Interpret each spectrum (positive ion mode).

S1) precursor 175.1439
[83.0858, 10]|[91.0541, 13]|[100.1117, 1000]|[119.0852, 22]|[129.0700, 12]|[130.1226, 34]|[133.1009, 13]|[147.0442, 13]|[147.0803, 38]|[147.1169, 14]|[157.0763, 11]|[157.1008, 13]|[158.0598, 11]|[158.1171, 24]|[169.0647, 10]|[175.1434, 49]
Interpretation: C8H19N2O2+; most likely C8H18N2O2 as [M+H]+. No structure assigned. Estimated probability 0.97. RT 1.3 min.
Possible structures for C8H18N2O2 [M+H]+ (probability): 9% 3-amino-2-hydroxyoctanamide, CCCCCC(N)C(O)C(N)=O; 5% 6-aminohexyl 2-aminoacetate, NCCCCCCOC(=O)CN; 86% something else
Fragment ions: 175.1434 = C8H19N2O2+ (precursor); 100.1117 = C6H14N+

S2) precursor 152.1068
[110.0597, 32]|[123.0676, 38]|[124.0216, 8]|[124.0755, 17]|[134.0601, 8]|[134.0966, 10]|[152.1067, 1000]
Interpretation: C9H14NO+; most likely C9H13NO as [M+H]+. No structure assigned. Estimated probability 0.96. RT 3.0 min.
Fragment ions: 152.1067 = C9H14NO+ (precursor); 134.0966 = C9H12N+; 124.0755 = C7H10NO+; 123.0676 = C7H9NO+•; 110.0597 = C6H8NO+

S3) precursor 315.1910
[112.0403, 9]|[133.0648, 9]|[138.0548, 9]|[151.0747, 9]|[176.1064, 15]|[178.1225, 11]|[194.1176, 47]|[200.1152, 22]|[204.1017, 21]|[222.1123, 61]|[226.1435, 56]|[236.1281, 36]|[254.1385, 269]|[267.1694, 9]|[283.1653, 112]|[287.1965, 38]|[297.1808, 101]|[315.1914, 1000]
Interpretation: Tentative composition C15H27N2O5+. Estimated probability 0.67. RT 3.3 min.
Fragment ions: 315.1914 = C15H27N2O5+ (precursor); 297.1808 = C15H25N2O4+; 287.1965 = C14H27N2O4+; 283.1653 = C14H23N2O4+; 254.1385 = C13H20NO4+; 236.1281 = C13H18NO3+; 226.1435 = C12H20NO3+; 222.1123 = C12H16NO3+; 204.1017 = C12H14NO2+; 194.1176 = C11H16NO2+; 178.1225 = C11H16NO+

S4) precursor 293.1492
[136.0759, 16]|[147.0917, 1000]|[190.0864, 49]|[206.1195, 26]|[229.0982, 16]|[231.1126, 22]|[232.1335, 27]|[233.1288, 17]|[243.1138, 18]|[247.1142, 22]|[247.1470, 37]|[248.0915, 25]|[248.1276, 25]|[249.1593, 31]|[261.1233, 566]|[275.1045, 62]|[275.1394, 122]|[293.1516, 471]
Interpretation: Ion formula C15H21N2O4+; adduct and structure open. Estimated probability 0.98. RT 3.5 min.
Fragment ions: 293.1516 = C15H21N2O4+ (precursor); 275.1394 = C15H19N2O3+; 261.1233 = C14H17N2O3+; 190.0864 = C11H12NO2+; 147.0917 = C9H11N2+

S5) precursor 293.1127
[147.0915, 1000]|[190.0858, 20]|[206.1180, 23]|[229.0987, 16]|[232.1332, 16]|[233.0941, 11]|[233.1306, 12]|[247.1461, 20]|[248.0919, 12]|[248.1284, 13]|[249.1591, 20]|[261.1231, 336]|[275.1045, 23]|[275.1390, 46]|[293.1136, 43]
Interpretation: Tentative composition C14H17N2O5+. Estimated probability 0.69. RT 3.6 min.
Fragment ions: 293.1136 = C14H17N2O5+ (precursor); 147.0915 = C9H11N2+

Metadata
Source given for the study: environmental samples
Acquired on: Q Exactive
Preparation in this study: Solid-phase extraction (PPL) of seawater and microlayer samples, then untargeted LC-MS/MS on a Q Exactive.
Extract: solid-phase extraction (PPL)
Setting: seaspray mesocosm
Material: total organic matter
Title: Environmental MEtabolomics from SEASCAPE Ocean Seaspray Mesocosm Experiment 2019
